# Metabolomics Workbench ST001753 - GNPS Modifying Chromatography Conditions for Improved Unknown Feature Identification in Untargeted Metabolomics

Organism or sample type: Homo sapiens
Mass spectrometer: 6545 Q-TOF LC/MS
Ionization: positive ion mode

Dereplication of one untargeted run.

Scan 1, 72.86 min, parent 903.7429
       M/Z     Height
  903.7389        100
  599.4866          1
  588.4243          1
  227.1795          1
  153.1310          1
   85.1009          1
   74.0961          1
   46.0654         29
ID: Unassigned.

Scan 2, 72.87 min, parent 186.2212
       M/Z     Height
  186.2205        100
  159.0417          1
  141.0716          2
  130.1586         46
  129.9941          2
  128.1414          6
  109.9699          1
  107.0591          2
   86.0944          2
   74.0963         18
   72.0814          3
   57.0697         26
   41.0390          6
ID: Main product ions: 130.1586 C8H20N+, 74.0963 C4H12N+, 57.0697 C4H9+. Composition C12H28N+; not identified further. Class: Organonitrogen compounds. Estimated probability 1.00.

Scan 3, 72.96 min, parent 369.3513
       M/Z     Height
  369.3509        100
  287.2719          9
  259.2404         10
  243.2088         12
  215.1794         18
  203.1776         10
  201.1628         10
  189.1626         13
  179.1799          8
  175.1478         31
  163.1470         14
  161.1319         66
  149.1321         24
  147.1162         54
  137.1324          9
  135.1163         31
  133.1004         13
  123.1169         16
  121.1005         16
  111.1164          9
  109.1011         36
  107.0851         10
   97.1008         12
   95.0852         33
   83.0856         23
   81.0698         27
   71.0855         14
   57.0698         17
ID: Main product ions: 161.1319 C12H17+, 147.1162 C11H15+. Composition C27H45+; not identified further. Class: Steroids and steroid derivatives. Estimated probability 1.00.

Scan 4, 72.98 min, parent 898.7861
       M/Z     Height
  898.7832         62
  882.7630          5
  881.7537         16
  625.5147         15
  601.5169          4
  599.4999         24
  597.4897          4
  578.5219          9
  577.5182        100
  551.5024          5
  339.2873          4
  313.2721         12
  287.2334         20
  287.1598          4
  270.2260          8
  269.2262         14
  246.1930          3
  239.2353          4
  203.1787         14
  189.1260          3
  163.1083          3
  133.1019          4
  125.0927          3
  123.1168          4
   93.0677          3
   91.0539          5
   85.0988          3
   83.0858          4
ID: Fragments: 881.7537 C57H101O6+, 625.5147 C41H69O4+, 599.4999 C39H67O4+, 577.5182 C37H69O4+, 269.2262 C20H29+, 203.1787 C15H23+. triacylglycerol; TG 54:5; C57H100O6; [M+NH4]+.

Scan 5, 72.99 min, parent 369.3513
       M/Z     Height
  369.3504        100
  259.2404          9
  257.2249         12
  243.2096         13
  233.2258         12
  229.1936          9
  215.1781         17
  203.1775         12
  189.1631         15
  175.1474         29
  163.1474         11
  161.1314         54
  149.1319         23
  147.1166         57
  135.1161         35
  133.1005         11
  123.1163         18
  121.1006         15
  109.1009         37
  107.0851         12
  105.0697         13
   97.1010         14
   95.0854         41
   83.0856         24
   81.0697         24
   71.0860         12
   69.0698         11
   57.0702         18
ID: Assigned ions: 161.1314 C12H17+, 147.1166 C11H15+. Composition C27H45+; not identified further. Class: Steroids and steroid derivatives. Estimated probability 1.00.

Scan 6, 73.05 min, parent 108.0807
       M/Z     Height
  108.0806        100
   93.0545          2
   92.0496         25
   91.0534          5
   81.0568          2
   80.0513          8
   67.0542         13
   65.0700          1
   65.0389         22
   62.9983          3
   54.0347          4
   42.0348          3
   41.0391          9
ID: Assigned ions: 92.0496 C6H6N+, 67.0542 C5H7+, 65.0389 C5H5+, 41.0391 C3H5+. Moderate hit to 2,6-Dimethylpyridine, c1(C)cccc(C)n1; C7H9N as [M+H]+. The formula is firmer than the structure. Belongs to Pyridines and derivatives.

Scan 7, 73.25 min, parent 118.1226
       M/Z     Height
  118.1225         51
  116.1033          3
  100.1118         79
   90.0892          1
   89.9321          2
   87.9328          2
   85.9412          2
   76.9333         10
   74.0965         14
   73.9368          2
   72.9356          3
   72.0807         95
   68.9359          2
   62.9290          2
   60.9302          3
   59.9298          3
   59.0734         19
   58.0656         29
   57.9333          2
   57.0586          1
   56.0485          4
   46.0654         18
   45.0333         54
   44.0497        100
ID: The precursor loses H2O (water) to 100.1118, C4H11N (diethylamine) to 45.0333. Putatively N,N-Diethylethanolamine (C6H15NO, [M+H]+): CCN(CC)CCO. Class: Organic nitrogen compounds > Organonitrogen compounds.

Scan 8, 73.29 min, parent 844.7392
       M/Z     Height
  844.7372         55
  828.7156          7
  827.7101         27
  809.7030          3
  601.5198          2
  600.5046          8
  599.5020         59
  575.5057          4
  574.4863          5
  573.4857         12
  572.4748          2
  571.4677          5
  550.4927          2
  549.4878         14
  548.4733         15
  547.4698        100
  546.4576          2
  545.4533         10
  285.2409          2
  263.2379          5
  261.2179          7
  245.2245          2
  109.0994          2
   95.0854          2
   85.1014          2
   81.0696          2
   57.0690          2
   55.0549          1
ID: [M+NH4]+ of TG 50:4, C53H94O6 (rule-based lipid annotation).
